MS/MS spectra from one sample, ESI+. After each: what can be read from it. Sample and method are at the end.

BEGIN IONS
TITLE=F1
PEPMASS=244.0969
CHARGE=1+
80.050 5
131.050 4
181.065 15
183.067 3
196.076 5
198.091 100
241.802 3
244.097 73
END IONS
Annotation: Ion formula C14H14NO3+; adduct and structure open. Elutes at 2.0 min.
Peak assignments: 80.050: C5H6N+ (C9H8O3 lost); 131.050: C9H7O+ (C5H7NO2 lost); 181.065: C13H9O+ (CH5NO2 lost); 196.076: C13H10NO+ (CH4O2 lost); 198.091: C13H12NO+ (CH2O2 lost); 244.097: C14H14NO3+ (precursor)

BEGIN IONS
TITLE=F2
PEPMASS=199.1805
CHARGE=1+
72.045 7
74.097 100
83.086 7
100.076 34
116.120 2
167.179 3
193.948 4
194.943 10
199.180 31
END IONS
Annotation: C11H23N2O+; most likely C11H22N2O as [M+H]+. No structure assigned. Likely class: Organic carbonic acids and derivatives. Elutes at 2.0 min.
Structure candidates for C11H22N2O [M+H]+, most likely first: 20% 3-cyclohexyl-1,1-diethylurea, CCN(CC)C(=O)NC1CCCCC1; 80% none of these
Peak assignments: 72.045: C3H6NO+ (C8H17N lost); 74.097: C4H12N+ (C7H11NO lost); 83.086: C6H11+ (C5H12N2O lost); 100.076: C5H10NO+ (C6H13N lost); 199.180: C11H23N2O+ (precursor)

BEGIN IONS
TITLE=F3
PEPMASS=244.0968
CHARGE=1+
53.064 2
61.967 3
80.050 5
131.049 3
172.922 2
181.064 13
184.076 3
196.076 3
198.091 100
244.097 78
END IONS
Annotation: Ion formula C14H14NO3+; adduct and structure open. Elutes at 2.1 min.
Peak assignments: 80.050: C5H6N+ (C9H8O3 lost); 181.064: C13H9O+ (CH5NO2 lost); 198.091: C13H12NO+ (CH2O2 lost); 244.097: C14H14NO3+ (precursor)

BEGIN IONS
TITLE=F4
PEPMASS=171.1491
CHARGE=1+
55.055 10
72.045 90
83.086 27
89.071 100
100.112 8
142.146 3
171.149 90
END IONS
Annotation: C9H19N2O+; most likely C9H18N2O as [M+H]+. No structure assigned. Elutes at 2.1 min.
Structure candidates for C9H18N2O [M+H]+, most likely first: 28% 3-Cyclohexyl-1,1-dimethylurea, CN(C)C(=O)NC1CCCCC1; 72% none of these
Peak assignments: 55.055: C4H7+ (C5H12N2O lost); 72.045: C3H6NO+ (C6H13N lost); 83.086: C6H11+ (C3H8N2O lost); 89.071: C3H9N2O+ (C6H10 lost); 100.112: C6H14N+ (C3H5NO lost); 171.149: C9H19N2O+ (precursor)

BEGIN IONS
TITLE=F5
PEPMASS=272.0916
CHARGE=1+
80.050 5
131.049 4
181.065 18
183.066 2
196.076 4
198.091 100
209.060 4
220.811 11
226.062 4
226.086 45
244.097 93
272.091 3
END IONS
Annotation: Ion formula C15H14NO4+; adduct and structure open. Likely class: Carboxylic acids and derivatives. Elutes at 2.1 min.
Structure candidates for C15H13NO4 [M+H]+, most likely first: 10% O=Cc1ccc2n1C(Cc1ccc(O)cc1)C(=O)OC2; 90% none of these
Peak assignments: 80.050: C5H6N+ (C10H8O4 lost); 131.049: C9H7O+ (C6H7NO3 lost); 181.065: C13H9O+ (C2H5NO3 lost); 198.091: C13H12NO+ (C2H2O3 lost); 226.086: C14H12NO2+ (CH2O2 lost); 244.097: C14H14NO3+ (CO lost); 272.091: C15H14NO4+ (precursor)

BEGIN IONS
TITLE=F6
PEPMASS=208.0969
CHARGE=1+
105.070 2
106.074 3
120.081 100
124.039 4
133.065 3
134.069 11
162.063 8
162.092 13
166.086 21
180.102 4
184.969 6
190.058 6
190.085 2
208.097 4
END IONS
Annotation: Ion formula C11H14NO3+; adduct and structure open. Likely class: Carboxylic acids and derivatives. Elutes at 2.1 min.
Peak assignments: 120.081: C8H10N+ (C3H4O3 lost); 162.092: C10H12NO+ (CH2O2 lost); 166.086: C9H12NO2+ (C2H2O lost); 180.102: C10H14NO2+ (CO lost); 208.097: C11H14NO3+ (precursor)

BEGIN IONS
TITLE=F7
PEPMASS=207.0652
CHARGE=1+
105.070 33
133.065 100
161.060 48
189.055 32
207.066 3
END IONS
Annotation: Ion formula C11H11O4+; adduct and structure open. Elutes at 2.1 min.
Peak assignments: 105.070: C8H9+ (C3H2O4 lost); 133.065: C9H9O+ (C2H2O3 lost); 161.060: C10H9O2+ (CH2O2 lost); 189.055: C11H9O3+ (H2O lost); 207.066: C11H11O4+ (precursor)

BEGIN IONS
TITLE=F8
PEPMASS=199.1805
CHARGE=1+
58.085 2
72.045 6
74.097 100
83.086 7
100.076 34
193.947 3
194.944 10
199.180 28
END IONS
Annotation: C11H23N2O+; most likely C11H22N2O as [M+H]+. No structure assigned. Likely class: Organic carbonic acids and derivatives. Elutes at 2.1 min.
Structure candidates for C11H22N2O [M+H]+, most likely first: 20% 3-cyclohexyl-1,1-diethylurea, CCN(CC)C(=O)NC1CCCCC1; 80% none of these
Peak assignments: 72.045: C3H6NO+ (C8H17N lost); 74.097: C4H12N+ (C7H11NO lost); 83.086: C6H11+ (C5H12N2O lost); 100.076: C5H10NO+ (C6H13N lost); 199.180: C11H23N2O+ (precursor)

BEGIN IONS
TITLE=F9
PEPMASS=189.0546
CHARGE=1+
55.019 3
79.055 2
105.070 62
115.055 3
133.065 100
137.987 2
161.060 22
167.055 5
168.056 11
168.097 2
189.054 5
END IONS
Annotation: Ion formula C11H9O3+; adduct and structure open. Elutes at 2.1 min.
Peak assignments: 105.070: C8H9+ (C3O3 lost); 133.065: C9H9O+ (C2O2 lost); 161.060: C10H9O2+ (CO lost); 189.054: C11H9O3+ (precursor)

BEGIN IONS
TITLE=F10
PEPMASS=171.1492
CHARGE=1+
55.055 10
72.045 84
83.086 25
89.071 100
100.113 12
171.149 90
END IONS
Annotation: C9H19N2O+; most likely C9H18N2O as [M+H]+. No structure assigned. Elutes at 2.2 min.
Structure candidates for C9H18N2O [M+H]+, most likely first: 28% 3-Cyclohexyl-1,1-dimethylurea, CN(C)C(=O)NC1CCCCC1; 72% none of these
Peak assignments: 55.055: C4H7+ (C5H12N2O lost); 72.045: C3H6NO+ (C6H13N lost); 83.086: C6H11+ (C3H8N2O lost); 89.071: C3H9N2O+ (C6H10 lost); 100.113: C6H14N+ (C3H5NO lost); 171.149: C9H19N2O+ (precursor)

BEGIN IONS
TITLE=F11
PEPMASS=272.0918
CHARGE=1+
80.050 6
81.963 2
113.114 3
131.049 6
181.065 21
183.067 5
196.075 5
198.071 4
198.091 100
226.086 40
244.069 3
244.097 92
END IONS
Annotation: Ion formula C15H14NO4+; adduct and structure open. Likely class: Carboxylic acids and derivatives. Elutes at 2.2 min.
Structure candidates for C15H13NO4 [M+H]+, most likely first: 10% O=Cc1ccc2n1C(Cc1ccc(O)cc1)C(=O)OC2; 90% none of these
Peak assignments: 80.050: C5H6N+ (C10H8O4 lost); 131.049: C9H7O+ (C6H7NO3 lost); 181.065: C13H9O+ (C2H5NO3 lost); 196.075: C13H10NO+ (C2H4O3 lost); 198.091: C13H12NO+ (C2H2O3 lost); 226.086: C14H12NO2+ (CH2O2 lost); 244.097: C14H14NO3+ (CO lost)

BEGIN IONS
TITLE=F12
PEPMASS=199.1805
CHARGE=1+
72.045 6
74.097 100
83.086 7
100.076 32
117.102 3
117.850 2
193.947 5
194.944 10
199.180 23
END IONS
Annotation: C11H23N2O+; most likely C11H22N2O as [M+H]+. No structure assigned. Likely class: Organic carbonic acids and derivatives. Elutes at 2.2 min.
Structure candidates for C11H22N2O [M+H]+, most likely first: 20% 3-cyclohexyl-1,1-diethylurea, CCN(CC)C(=O)NC1CCCCC1; 80% none of these
Peak assignments: 72.045: C3H6NO+ (C8H17N lost); 74.097: C4H12N+ (C7H11NO lost); 83.086: C6H11+ (C5H12N2O lost); 100.076: C5H10NO+ (C6H13N lost); 199.180: C11H23N2O+ (precursor)

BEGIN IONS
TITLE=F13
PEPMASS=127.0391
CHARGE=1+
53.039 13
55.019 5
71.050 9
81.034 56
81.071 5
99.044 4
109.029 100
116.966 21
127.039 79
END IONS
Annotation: Ion formula C6H7O3+; adduct and structure open. Elutes at 2.2 min.
Peak assignments: 53.039: C4H5+ (C2H2O3 lost); 55.019: C3H3O+ (C3H4O2 lost); 71.050: C4H7O+ (C2O2 lost); 81.034: C5H5O+ (CH2O2 lost); 99.044: C5H7O2+ (CO lost); 109.029: C6H5O2+ (H2O lost); 127.039: C6H7O3+ (precursor)

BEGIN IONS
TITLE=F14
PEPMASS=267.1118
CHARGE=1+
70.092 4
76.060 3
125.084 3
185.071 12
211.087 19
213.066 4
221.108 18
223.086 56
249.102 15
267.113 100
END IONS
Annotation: C16H15N2O2+; most likely C16H14N2O2 as [M+H]+. No structure assigned. Elutes at 2.2 min.
Structure candidates for C16H14N2O2 [M+H]+, most likely first: 11% O=CCCCC(=O)c1nccc2c1[nH]c1ccccc12 (in silico); 5% CC(=O)CCC(=O)c1nccc2c1[nH]c1ccccc12 (in silico); 84% none of these
Peak assignments: 185.071: C11H9N2O+ (C5H6O lost); 211.087: C13H11N2O+ (C3H4O lost); 213.066: C12H9N2O2+ (C4H6 lost); 221.108: C15H13N2+ (CH2O2 lost); 223.086: C14H11N2O+ (C2H4O lost); 249.102: C16H13N2O+ (H2O lost); 267.113: C16H15N2O2+ (precursor)

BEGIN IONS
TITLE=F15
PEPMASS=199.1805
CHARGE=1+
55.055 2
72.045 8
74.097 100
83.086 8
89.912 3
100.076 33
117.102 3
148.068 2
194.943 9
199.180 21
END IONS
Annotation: C11H23N2O+; most likely C11H22N2O as [M+H]+. No structure assigned. Likely class: Organic carbonic acids and derivatives. Elutes at 2.3 min.
Structure candidates for C11H22N2O [M+H]+, most likely first: 20% 3-cyclohexyl-1,1-diethylurea, CCN(CC)C(=O)NC1CCCCC1; 80% none of these
Peak assignments: 72.045: C3H6NO+ (C8H17N lost); 74.097: C4H12N+ (C7H11NO lost); 83.086: C6H11+ (C5H12N2O lost); 100.076: C5H10NO+ (C6H13N lost); 199.180: C11H23N2O+ (precursor)

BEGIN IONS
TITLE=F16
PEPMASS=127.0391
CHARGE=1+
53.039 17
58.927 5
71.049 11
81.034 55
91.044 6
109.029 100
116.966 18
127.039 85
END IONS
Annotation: Ion formula C6H7O3+; adduct and structure open. Elutes at 2.3 min.
Peak assignments: 53.039: C4H5+ (C2H2O3 lost); 71.049: C4H7O+ (C2O2 lost); 81.034: C5H5O+ (CH2O2 lost); 109.029: C6H5O2+ (H2O lost); 127.039: C6H7O3+ (precursor)

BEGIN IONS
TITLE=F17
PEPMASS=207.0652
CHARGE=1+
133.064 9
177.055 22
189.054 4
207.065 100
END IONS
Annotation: Ion formula C11H11O4+; adduct and structure open. Elutes at 2.3 min.
Structure candidates for C11H10O4 [M+H]+, most likely first: 27% 3-(1,3-dioxol-4-yl)-4-methylbenzoic acid, Cc1ccc(C(=O)O)cc1C1=COCO1; 5% 7-hydroxy-4-(2-hydroxyethyl)chromen-2-one, O=c1cc(CCO)c2ccc(O)cc2o1; 68% none of these
Peak assignments: 133.064: C9H9O+ (C2H2O3 lost); 177.055: C10H9O3+ (CH2O lost); 189.054: C11H9O3+ (H2O lost); 207.065: C11H11O4+ (precursor)

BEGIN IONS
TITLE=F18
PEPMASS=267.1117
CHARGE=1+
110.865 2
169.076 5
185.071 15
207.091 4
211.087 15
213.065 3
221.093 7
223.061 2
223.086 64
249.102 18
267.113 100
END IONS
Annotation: C16H15N2O2+; most likely C16H14N2O2 as [M+H]+. No structure assigned. Elutes at 2.3 min.
Structure candidates for C16H14N2O2 [M+H]+, most likely first: 11% O=CCCCC(=O)c1nccc2c1[nH]c1ccccc12 (in silico); 5% CC(=O)CCC(=O)c1nccc2c1[nH]c1ccccc12 (in silico); 84% none of these
Peak assignments: 169.076: C11H9N2+ (C5H6O2 lost); 185.071: C11H9N2O+ (C5H6O lost); 211.087: C13H11N2O+ (C3H4O lost); 223.086: C14H11N2O+ (C2H4O lost); 249.102: C16H13N2O+ (H2O lost); 267.113: C16H15N2O2+ (precursor)

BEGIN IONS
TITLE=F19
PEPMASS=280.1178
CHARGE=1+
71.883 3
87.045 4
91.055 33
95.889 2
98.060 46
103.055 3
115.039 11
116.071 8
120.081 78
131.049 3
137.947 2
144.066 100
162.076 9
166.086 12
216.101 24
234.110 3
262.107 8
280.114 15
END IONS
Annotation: C14H18NO5+; most likely C14H17NO5 as [M+H]+. No structure assigned. Likely class: Carboxylic acids and derivatives. Elutes at 2.3 min.
Structure candidates for C14H17NO5 [M+H]+, most likely first: 17% 2-[(2-phenylacetyl)amino]hexanedioic acid, O=C(O)CCCC(NC(=O)Cc1ccccc1)C(=O)O; 3% 5-[[(1S)-1-carboxy-2-phenylethyl]amino]-5-oxopentanoic acid, O=C(O)CCCC(=O)NC(Cc1ccccc1)C(=O)O; 80% none of these
Peak assignments: 87.045: C4H7O2+ (C10H11NO3 lost); 91.055: C7H7+ (C7H11NO5 lost); 98.060: C5H8NO+ (C9H10O4 lost); 115.039: C5H7O3+ (C9H11NO2 lost); 116.071: C5H10NO2+ (C9H8O3 lost); 120.081: C8H10N+ (C6H8O5 lost); 144.066: C6H10NO3+ (C8H8O2 lost); 162.076: C6H12NO4+ (C8H6O lost); 166.086: C9H12NO2+ (C5H6O3 lost); 216.101: C13H14NO2+ (CH2O2 + H2O lost)

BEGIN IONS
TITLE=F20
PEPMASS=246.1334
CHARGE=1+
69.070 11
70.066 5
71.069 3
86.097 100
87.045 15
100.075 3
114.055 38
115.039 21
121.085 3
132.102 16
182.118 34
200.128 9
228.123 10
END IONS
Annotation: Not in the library, but it fragments like 2-(3-carboxypropanoylamino)-3-methylpentanoic acid (CCC(C)C(NC(=O)CCC(=O)O)C(=O)O) offset by +14.0157 = +CH2. Likely C11H19NO5, observed as [M+H]+. Suggests one more CH2 (methylated form or homolog). Elutes at 2.4 min.
Peak assignments: 69.070: C5H9+ (C6H11NO5 lost); 86.097: C5H12N+ (C6H8O5 lost); 87.045: C4H7O2+ (C7H13NO3 lost); 114.055: C5H8NO2+ (C6H12O3 lost); 115.039: C5H7O3+ (C6H13NO2 lost); 132.102: C6H14NO2+ (C5H6O3 lost); 182.118: C10H16NO2+ (CH2O2 + H2O lost); 200.128: C10H18NO3+ (CH2O2 lost); 228.123: C11H18NO4+ (H2O lost)

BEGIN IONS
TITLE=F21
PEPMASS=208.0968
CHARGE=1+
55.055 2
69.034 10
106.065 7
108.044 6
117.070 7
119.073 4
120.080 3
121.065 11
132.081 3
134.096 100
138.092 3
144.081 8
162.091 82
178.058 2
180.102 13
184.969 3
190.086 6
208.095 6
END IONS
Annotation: Ion formula C11H14NO3+; adduct and structure open. Elutes at 2.4 min.
Structure candidates for C11H13NO3 [M+H]+, most likely first: 15% CC(C)C1C(=O)OCc2ccc(C=O)n21; 85% none of these
Peak assignments: 69.034: C4H5O+ (C7H9NO2 lost); 106.065: C7H8N+ (C4H6O3 lost); 108.044: C6H6NO+ (C5H8O2 lost); 117.070: C9H9+ (C2H5NO3 lost); 121.065: C8H9O+ (C3H5NO2 lost); 134.096: C9H12N+ (C2H2O3 lost); 144.081: C10H10N+ (CH2O2 + H2O lost); 162.091: C10H12NO+ (CH2O2 lost); 180.102: C10H14NO2+ (CO lost); 190.086: C11H12NO2+ (H2O lost); 208.095: C11H14NO3+ (precursor)

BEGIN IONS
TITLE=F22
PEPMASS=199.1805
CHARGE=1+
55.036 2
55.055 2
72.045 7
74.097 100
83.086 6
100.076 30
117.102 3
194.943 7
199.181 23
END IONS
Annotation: C11H23N2O+; most likely C11H22N2O as [M+H]+. No structure assigned. Likely class: Organic carbonic acids and derivatives. Elutes at 2.4 min.
Structure candidates for C11H22N2O [M+H]+, most likely first: 20% 3-cyclohexyl-1,1-diethylurea, CCN(CC)C(=O)NC1CCCCC1; 80% none of these
Peak assignments: 72.045: C3H6NO+ (C8H17N lost); 74.097: C4H12N+ (C7H11NO lost); 83.086: C6H11+ (C5H12N2O lost); 100.076: C5H10NO+ (C6H13N lost); 199.181: C11H23N2O+ (precursor)

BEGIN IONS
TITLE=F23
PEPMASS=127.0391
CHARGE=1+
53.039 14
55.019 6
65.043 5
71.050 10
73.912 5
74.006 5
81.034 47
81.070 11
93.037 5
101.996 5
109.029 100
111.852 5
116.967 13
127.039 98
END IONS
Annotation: Ion formula C6H7O3+; adduct and structure open. Elutes at 2.4 min.
Peak assignments: 53.039: C4H5+ (C2H2O3 lost); 55.019: C3H3O+ (C3H4O2 lost); 71.050: C4H7O+ (C2O2 lost); 81.034: C5H5O+ (CH2O2 lost); 109.029: C6H5O2+ (H2O lost); 127.039: C6H7O3+ (precursor)

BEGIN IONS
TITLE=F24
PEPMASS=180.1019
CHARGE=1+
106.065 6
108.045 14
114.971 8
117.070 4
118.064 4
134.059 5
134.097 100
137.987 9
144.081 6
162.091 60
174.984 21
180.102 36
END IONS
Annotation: C10H14NO2+; most likely C10H13NO2 as [M+H]+. No structure assigned. Elutes at 2.4 min.
Peak assignments: 106.065: C7H8N+ (C3H6O2 lost); 108.045: C6H6NO+ (C4H8O lost); 117.070: C9H9+ (CH5NO2 lost); 134.097: C9H12N+ (CH2O2 lost); 144.081: C10H10N+ (2 H2O lost); 162.091: C10H12NO+ (H2O lost); 180.102: C10H14NO2+ (precursor)

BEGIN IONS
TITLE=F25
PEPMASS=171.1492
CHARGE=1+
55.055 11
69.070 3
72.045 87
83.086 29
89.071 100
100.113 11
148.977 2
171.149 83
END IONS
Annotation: C9H19N2O+; most likely C9H18N2O as [M+H]+. No structure assigned. Elutes at 2.4 min.
Structure candidates for C9H18N2O [M+H]+, most likely first: 28% 3-Cyclohexyl-1,1-dimethylurea, CN(C)C(=O)NC1CCCCC1; 72% none of these
Peak assignments: 55.055: C4H7+ (C5H12N2O lost); 72.045: C3H6NO+ (C6H13N lost); 83.086: C6H11+ (C3H8N2O lost); 89.071: C3H9N2O+ (C6H10 lost); 100.113: C6H14N+ (C3H5NO lost); 171.149: C9H19N2O+ (precursor)

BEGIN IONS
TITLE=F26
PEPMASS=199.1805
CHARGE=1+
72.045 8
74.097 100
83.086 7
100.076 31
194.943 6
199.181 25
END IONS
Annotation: C11H23N2O+; most likely C11H22N2O as [M+H]+. No structure assigned. Likely class: Organic carbonic acids and derivatives. Elutes at 2.5 min.
Structure candidates for C11H22N2O [M+H]+, most likely first: 20% 3-cyclohexyl-1,1-diethylurea, CCN(CC)C(=O)NC1CCCCC1; 80% none of these
Peak assignments: 72.045: C3H6NO+ (C8H17N lost); 74.097: C4H12N+ (C7H11NO lost); 83.086: C6H11+ (C5H12N2O lost); 100.076: C5H10NO+ (C6H13N lost); 199.181: C11H23N2O+ (precursor)

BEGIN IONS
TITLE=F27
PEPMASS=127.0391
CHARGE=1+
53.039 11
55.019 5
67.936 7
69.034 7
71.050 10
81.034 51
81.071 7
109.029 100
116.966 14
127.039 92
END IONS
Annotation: Ion formula C6H7O3+; adduct and structure open. Elutes at 2.5 min.
Peak assignments: 53.039: C4H5+ (C2H2O3 lost); 55.019: C3H3O+ (C3H4O2 lost); 69.034: C4H5O+ (C2H2O2 lost); 71.050: C4H7O+ (C2O2 lost); 81.034: C5H5O+ (CH2O2 lost); 109.029: C6H5O2+ (H2O lost); 127.039: C6H7O3+ (precursor)

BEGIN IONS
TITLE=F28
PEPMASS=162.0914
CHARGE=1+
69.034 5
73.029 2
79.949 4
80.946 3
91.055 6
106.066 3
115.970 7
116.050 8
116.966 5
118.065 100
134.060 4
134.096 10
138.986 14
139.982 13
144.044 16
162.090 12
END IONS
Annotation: Ion formula C10H12NO+; adduct and structure open. Elutes at 2.5 min.
Peak assignments: 69.034: C4H5O+ (C6H7N lost); 91.055: C7H7+ (C3H5NO lost); 116.050: C8H6N+ (C2H6O lost); 118.065: C8H8N+ (C2H4O lost); 134.096: C9H12N+ (CO lost); 162.090: C10H12NO+ (precursor)

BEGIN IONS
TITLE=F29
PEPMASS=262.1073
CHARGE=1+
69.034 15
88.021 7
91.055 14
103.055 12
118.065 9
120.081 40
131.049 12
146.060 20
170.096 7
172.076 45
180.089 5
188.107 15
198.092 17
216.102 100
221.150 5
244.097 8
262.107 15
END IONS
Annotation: Ion formula C14H16NO4+; adduct and structure open. Likely class: Carboxylic acids and derivatives. Elutes at 2.5 min.
Structure candidates for C14H15NO4 [M+H]+, most likely first: 16% CC1CC(=O)N(C(Cc2ccccc2)C(=O)O)C1=O; 84% none of these
Peak assignments: 69.034: C4H5O+ (C10H11NO3 lost); 91.055: C7H7+ (C7H9NO4 lost); 103.055: C8H7+ (C6H9NO4 lost); 118.065: C8H8N+ (C6H8O4 lost); 120.081: C8H10N+ (C6H6O4 lost); 131.049: C9H7O+ (C5H9NO3 lost); 146.060: C9H8NO+ (C5H8O3 lost); 170.096: C12H12N+ (C2H4O4 lost); 172.076: C11H10NO+ (C3H6O3 lost); 188.107: C12H14NO+ (C2H2O3 lost); 198.092: C13H12NO+ (CH2O2 + H2O lost); 216.102: C13H14NO2+ (CH2O2 lost); 244.097: C14H14NO3+ (H2O lost); 262.107: C14H16NO4+ (precursor)

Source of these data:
Organisms in the study include: Botrytis cinerea, Bacillus subtilis
Mass spectrometer: Q Exactive HF
Run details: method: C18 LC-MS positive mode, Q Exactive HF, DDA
Title: Botrytis-Bacillus - Interaction
Tags: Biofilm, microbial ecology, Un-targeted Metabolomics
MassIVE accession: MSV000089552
